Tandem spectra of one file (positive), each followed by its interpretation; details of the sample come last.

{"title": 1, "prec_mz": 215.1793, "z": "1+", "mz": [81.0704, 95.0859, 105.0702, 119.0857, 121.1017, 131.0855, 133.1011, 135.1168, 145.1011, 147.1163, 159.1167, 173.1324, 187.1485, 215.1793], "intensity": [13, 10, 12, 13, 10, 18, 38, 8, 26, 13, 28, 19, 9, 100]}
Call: Composition C16H23+; not identified further. RT 11.3 min.
Peak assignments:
  81.0704 = C6H9+
  95.0859 = C7H11+
  105.0702 = C8H9+
  119.0857 = C9H11+ loss of C7H12
  121.1017 = C9H13+ loss of C7H10
  131.0855 = C10H11+ loss of C6H12
  133.1011 = C10H13+ loss of C6H10
  135.1168 = C10H15+ loss of C6H8
  145.1011 = C11H13+ loss of C5H10
  147.1163 = C11H15+ loss of C5H8
  159.1167 = C12H15+ loss of C4H8
  173.1324 = C13H17+ loss of C3H6
  187.1485 = C14H19+ loss of C2H4
  215.1793 = C16H23+ (precursor)

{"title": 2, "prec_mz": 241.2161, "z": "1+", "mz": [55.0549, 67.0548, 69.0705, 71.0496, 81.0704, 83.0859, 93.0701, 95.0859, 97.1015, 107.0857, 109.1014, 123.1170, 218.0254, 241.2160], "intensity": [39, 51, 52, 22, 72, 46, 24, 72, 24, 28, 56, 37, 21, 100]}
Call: Composition C15H29O2+; not identified further. RT 11.6 min.
Peak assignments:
  55.0549 = C4H7+
  67.0548 = C5H7+
  69.0705 = C5H9+
  71.0496 = C4H7O+
  81.0704 = C6H9+
  83.0859 = C6H11+
  93.0701 = C7H9+
  95.0859 = C7H11+
  97.1015 = C7H13+
  107.0857 = C8H11+
  109.1014 = C8H13+
  123.1170 = C9H15+
  241.2160 = C15H29O2+ (precursor)

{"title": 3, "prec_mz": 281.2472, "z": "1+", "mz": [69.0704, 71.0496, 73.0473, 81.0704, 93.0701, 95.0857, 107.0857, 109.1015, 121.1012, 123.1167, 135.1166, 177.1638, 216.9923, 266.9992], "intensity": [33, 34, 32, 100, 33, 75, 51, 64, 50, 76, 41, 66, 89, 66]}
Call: Composition C18H33O2+; not identified further. RT 11.6 min.
Peak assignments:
  69.0704 = C5H9+
  71.0496 = C4H7O+
  81.0704 = C6H9+
  93.0701 = C7H9+
  95.0857 = C7H11+
  107.0857 = C8H11+
  109.1015 = C8H13+
  121.1012 = C9H13+
  123.1167 = C9H15+
  135.1166 = C10H15+
  177.1638 = C13H21+

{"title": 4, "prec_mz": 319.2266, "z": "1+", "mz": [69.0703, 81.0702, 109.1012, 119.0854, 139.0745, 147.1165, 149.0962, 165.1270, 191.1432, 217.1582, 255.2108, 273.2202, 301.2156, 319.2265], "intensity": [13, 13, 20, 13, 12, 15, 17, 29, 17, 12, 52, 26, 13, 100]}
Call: C20H31O3+; most likely C20H30O3 as [M+H]+. No structure assigned. Class: Prenol lipids. RT 11.7 min.
Peak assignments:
  69.0703 = C5H9+
  81.0702 = C6H9+
  109.1012 = C8H13+
  119.0854 = C9H11+
  147.1165 = C11H15+
  149.0962 = C10H13O+
  165.1270 = C11H17O+
  191.1432 = C13H19O+
  217.1582 = C15H21O+
  255.2108 = C19H27+ loss of CH2O2 + H2O
  301.2156 = C20H29O2+ loss of H2O
  319.2265 = C20H31O3+ (precursor)

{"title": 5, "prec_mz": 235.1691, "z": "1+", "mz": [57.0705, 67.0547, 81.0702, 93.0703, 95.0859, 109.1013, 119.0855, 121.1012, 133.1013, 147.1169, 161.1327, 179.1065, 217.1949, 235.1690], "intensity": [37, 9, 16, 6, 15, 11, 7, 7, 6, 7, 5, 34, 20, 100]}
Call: C15H23O2+; most likely C15H22O2 as [M+H]+. No structure assigned. RT 11.8 min.
Possible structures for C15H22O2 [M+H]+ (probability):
  3,5-Ditert-butyl-4-hydroxybenzaldehyde, CC(C)(C)c1cc(C=O)cc(C(C)(C)C)c1O, p=0.22
  3,5-Di-tert-butylsalicylaldehyde, CC(C)(C)c1cc(C=O)c(O)c(C(C)(C)C)c1, p=0.13
  3,5-Di-tert-butylbenzoic acid, CC(C)(C)c1cc(C(=O)O)cc(C(C)(C)C)c1, p=0.04
  not listed, p=0.61
Peak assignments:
  57.0705 = C4H9+
  67.0547 = C5H7+
  81.0702 = C6H9+
  93.0703 = C7H9+
  95.0859 = C7H11+
  109.1013 = C8H13+
  119.0855 = C9H11+
  121.1012 = C9H13+
  133.1013 = C10H13+
  147.1169 = C11H15+ loss of C4H8O2
  161.1327 = C12H17+ loss of C3H6O2
  179.1065 = C11H15O2+ loss of C4H8
  235.1690 = C15H23O2+ (precursor)

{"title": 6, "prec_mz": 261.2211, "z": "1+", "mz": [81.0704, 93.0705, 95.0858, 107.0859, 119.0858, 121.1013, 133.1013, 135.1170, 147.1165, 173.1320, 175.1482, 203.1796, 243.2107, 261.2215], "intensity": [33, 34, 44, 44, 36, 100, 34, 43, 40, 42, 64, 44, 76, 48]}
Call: Composition C18H29O+; not identified further. Class: Fatty Acyls. RT 11.8 min.
Peak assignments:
  81.0704 = C6H9+
  93.0705 = C7H9+
  95.0858 = C7H11+
  107.0859 = C8H11+
  119.0858 = C9H11+
  121.1013 = C9H13+
  133.1013 = C10H13+
  135.1170 = C10H15+
  147.1165 = C11H15+
  173.1320 = C13H17+ loss of C5H12O
  175.1482 = C13H19+ loss of C5H10O
  203.1796 = C15H23+ loss of C3H6O
  243.2107 = C18H27+ loss of H2O
  261.2215 = C18H29O+ (precursor)

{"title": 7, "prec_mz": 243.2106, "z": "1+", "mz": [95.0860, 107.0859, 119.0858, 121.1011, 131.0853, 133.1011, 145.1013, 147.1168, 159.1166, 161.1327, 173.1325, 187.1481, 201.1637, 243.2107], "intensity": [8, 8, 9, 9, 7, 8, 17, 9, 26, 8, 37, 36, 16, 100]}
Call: Composition C18H27+; not identified further. Possibly an in-source product of scan 6. RT 11.8 min.
Peak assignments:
  95.0860 = C7H11+
  107.0859 = C8H11+
  119.0858 = C9H11+
  121.1011 = C9H13+
  131.0853 = C10H11+
  133.1011 = C10H13+
  145.1013 = C11H13+ loss of C7H14
  147.1168 = C11H15+ loss of C7H12
  159.1166 = C12H15+ loss of C6H12
  161.1327 = C12H17+ loss of C6H10
  173.1325 = C13H17+ loss of C5H10
  187.1481 = C14H19+ loss of C4H8
  201.1637 = C15H21+ loss of C3H6
  243.2107 = C18H27+ (precursor)

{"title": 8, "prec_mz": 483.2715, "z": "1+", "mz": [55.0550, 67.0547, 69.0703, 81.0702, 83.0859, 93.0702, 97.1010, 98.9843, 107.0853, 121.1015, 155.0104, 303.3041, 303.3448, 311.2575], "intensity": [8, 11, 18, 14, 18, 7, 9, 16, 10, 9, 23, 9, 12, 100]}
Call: C22H44O9P+; most likely C22H43O9P as [M+H]+. No structure assigned. Class: Glycerophospholipids. RT 12.0 min.
Peak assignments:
  55.0550 = C4H7+
  67.0547 = C5H7+
  69.0703 = C5H9+
  81.0702 = C6H9+
  83.0859 = C6H11+
  93.0702 = C7H9+
  97.1010 = C7H13+
  98.9843 = H4O4P+
  107.0853 = C8H11+
  121.1015 = C9H13+
  155.0104 = C3H8O5P+
  311.2575 = C19H35O3+

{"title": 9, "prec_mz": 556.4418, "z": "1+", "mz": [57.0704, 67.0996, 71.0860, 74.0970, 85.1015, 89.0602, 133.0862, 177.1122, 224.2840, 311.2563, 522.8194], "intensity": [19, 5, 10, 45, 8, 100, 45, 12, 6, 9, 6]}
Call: Composition C28H62NO9+; not identified further. Class: Organooxygen compounds. RT 12.0 min.
Peak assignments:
  57.0704 = C4H9+
  71.0860 = C5H11+
  85.1015 = C6H13+
  89.0602 = C4H9O2+
  133.0862 = C6H13O3+
  177.1122 = C8H17O4+

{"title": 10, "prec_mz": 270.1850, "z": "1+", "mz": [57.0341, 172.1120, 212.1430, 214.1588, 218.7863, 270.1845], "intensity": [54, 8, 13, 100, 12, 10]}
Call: C18H24NO+; most likely C18H23NO as [M+H]+. No structure assigned. RT 12.0 min.
Peak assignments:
  57.0341 = C3H5O+
  172.1120 = C12H14N+ loss of C6H10O
  212.1430 = C15H18N+ loss of C3H6O
  214.1588 = C15H20N+ loss of C3H4O
  270.1845 = C18H24NO+ (precursor)

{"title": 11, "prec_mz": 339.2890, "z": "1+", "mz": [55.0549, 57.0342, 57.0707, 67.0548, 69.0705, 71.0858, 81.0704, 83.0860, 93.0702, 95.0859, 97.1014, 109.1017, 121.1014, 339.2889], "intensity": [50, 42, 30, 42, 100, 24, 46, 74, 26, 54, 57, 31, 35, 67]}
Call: C21H39O3+; most likely C21H40O4 as [M+H-H2O]+. No structure assigned. Class: Glycerolipids. RT 12.4 min.
Peak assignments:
  55.0549 = C4H7+
  57.0342 = C3H5O+
  57.0707 = C4H9+
  67.0548 = C5H7+
  69.0705 = C5H9+
  71.0858 = C5H11+
  81.0704 = C6H9+
  83.0860 = C6H11+
  93.0702 = C7H9+
  95.0859 = C7H11+
  97.1014 = C7H13+
  109.1017 = C8H13+
  121.1014 = C9H13+
  339.2889 = C21H39O3+ (precursor)

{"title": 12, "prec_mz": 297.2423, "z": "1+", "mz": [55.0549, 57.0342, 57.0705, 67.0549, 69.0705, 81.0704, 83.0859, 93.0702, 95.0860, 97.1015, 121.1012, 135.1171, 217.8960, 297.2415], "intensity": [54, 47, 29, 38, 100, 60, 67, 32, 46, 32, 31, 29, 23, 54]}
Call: Composition C18H33O3+; not identified further. Class: Glycerolipids. RT 13.2 min.
Peak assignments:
  55.0549 = C4H7+
  57.0342 = C3H5O+
  57.0705 = C4H9+
  67.0549 = C5H7+
  69.0705 = C5H9+
  81.0704 = C6H9+
  83.0859 = C6H11+
  93.0702 = C7H9+
  95.0860 = C7H11+
  97.1015 = C7H13+
  121.1012 = C9H13+
  135.1171 = C10H15+
  297.2415 = C18H33O3+ (precursor)

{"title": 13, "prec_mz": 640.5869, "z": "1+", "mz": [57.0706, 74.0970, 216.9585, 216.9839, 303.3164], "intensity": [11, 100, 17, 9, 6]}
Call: Composition C39H78NO5+; not identified further. RT 14.5 min.
Peak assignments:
  57.0706 = C4H9+

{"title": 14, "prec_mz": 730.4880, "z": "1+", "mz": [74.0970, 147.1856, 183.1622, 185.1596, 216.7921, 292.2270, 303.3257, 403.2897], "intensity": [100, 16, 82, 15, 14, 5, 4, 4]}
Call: Not annotated. RT 14.7 min.

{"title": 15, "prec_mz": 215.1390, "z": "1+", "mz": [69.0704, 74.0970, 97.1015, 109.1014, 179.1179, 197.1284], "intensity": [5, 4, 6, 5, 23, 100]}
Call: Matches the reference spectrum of Dethiobiotin. Formula C10H18N2O3, ion [M+H]+, structure CC1N=C(O)NC1CCCCCC(=O)O. Compound class: Lipids and lipid-like molecules > Fatty Acyls. RT 17.0 min.
Peak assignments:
  69.0704 = C5H9+
  109.1014 = C8H13+
  179.1179 = C10H15N2O+ loss of 2 H2O
  197.1284 = C10H17N2O2+ loss of H2O

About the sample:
Organism: Synechococcus elongatus
Mass spectrometer: Q Exactive HF
Preparation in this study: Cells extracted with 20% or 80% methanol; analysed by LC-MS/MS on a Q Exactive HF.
Genotype: wild type
Strain: PCC 7942
Extract: 20% methanol
Study: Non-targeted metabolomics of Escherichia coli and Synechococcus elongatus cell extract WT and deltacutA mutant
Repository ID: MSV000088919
